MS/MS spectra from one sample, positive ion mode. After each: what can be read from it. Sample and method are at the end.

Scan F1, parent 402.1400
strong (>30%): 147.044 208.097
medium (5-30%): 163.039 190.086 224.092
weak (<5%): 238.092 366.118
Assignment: Ion formula probably C17H24NO10+. (p = 0.84). It comes off at 123 s.
Annotated peaks: 147.044: C9H7O2+; 163.039: C9H7O3+; 190.086: C11H12NO2+; 208.097: C11H14NO3+; 224.092: C11H14NO4+

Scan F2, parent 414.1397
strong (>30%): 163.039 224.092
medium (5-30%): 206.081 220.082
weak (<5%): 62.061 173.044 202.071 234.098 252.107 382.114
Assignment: The ion is C18H24NO10+. Likely class: Organooxygen compounds. (p = 0.96). It comes off at 125 s.
Annotated peaks: 163.039: C9H7O3+; 206.081: C11H12NO3+; 220.082: C8H14NO6+; 224.092: C11H14NO4+; 252.107: C9H18NO7+

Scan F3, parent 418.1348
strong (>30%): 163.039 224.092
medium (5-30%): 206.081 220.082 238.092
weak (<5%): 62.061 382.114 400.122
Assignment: Ion formula probably C17H24NO11+. (p = 0.78). It comes off at 184 s.
Annotated peaks: 163.039: C9H7O3+; 206.081: C11H12NO3+; 220.082: C8H14NO6+; 224.092: C11H14NO4+; 238.092: C8H16NO7+; 382.114: C17H20NO9+

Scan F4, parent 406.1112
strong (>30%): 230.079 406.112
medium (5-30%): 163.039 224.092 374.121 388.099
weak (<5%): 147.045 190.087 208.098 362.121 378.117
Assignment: C17H21NNaO9+; most likely C17H21NO9 as [M+Na]+. No structure assigned. (p = 0.94). It comes off at 190 s.
Annotated peaks: 163.039: C9H7O3+; 224.092: C11H14NO4+; 230.079: C11H13NNaO3+; 362.121: C16H21NNaO7+; 388.099: C17H19NNaO8+; 406.112: C17H21NNaO9+ (precursor)
Candidates for C17H21NO9 [M+Na]+, with the chance of each: 0.16 O=C(C=Cc1ccc(O)cc1)NCCOC1OC(C(=O)O)C(O)C(O)C1O (in silico); 0.10 CC(C(=O)c1ccc(C(=O)O)cc1)N(C)C1OC(C(=O)O)C(O)C(O)C1O; 0.74 other

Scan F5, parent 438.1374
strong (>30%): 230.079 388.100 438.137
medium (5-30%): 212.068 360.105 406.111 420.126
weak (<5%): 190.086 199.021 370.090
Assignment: Ion formula probably C18H25NNaO10+. Another ion of the same compound would help confirm this. (p = 0.81). It comes off at 201 s.
Annotated peaks: 190.086: C11H12NO2+; 212.068: C11H11NNaO2+; 230.079: C11H13NNaO3+; 360.105: C16H19NNaO7+; 406.111: C17H21NNaO9+; 420.126: C18H23NNaO9+; 438.137: C18H25NNaO10+ (precursor)

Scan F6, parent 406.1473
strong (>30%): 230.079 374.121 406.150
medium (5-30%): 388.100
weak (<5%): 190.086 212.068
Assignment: C18H25NNaO8+; most likely C18H25NO8 as [M+Na]+. No structure assigned. (p = 0.93). It comes off at 216 s.
Annotated peaks: 230.079: C11H13NNaO3+; 374.121: C17H21NNaO7+; 406.150: C18H25NNaO8+ (precursor)

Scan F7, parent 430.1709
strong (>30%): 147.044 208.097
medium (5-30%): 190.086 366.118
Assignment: Ion formula probably C19H28NO10+. (p = 0.83). It comes off at 228 s.
Annotated peaks: 147.044: C9H7O2+; 190.086: C11H12NO2+; 208.097: C11H14NO3+; 366.118: C17H20NO8+

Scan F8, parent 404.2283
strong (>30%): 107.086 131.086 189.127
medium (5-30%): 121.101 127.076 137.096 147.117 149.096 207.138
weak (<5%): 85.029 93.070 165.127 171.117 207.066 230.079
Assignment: C19H34NO8+; most likely C19H30O8 as [M+NH4]+. No structure assigned. (p = 0.99). It comes off at 248 s.
Annotated peaks: 107.086: C8H11+; 121.101: C9H13+; 127.076: C7H11O2+; 131.086: C10H11+; 137.096: C9H13O+; 147.117: C11H15+; 149.096: C10H13O+; 189.127: C13H17O+; 207.138: C13H19O2+

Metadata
Organism or sample type: Pachystachys lutea
MS platform: Orbitrap Fusion
Study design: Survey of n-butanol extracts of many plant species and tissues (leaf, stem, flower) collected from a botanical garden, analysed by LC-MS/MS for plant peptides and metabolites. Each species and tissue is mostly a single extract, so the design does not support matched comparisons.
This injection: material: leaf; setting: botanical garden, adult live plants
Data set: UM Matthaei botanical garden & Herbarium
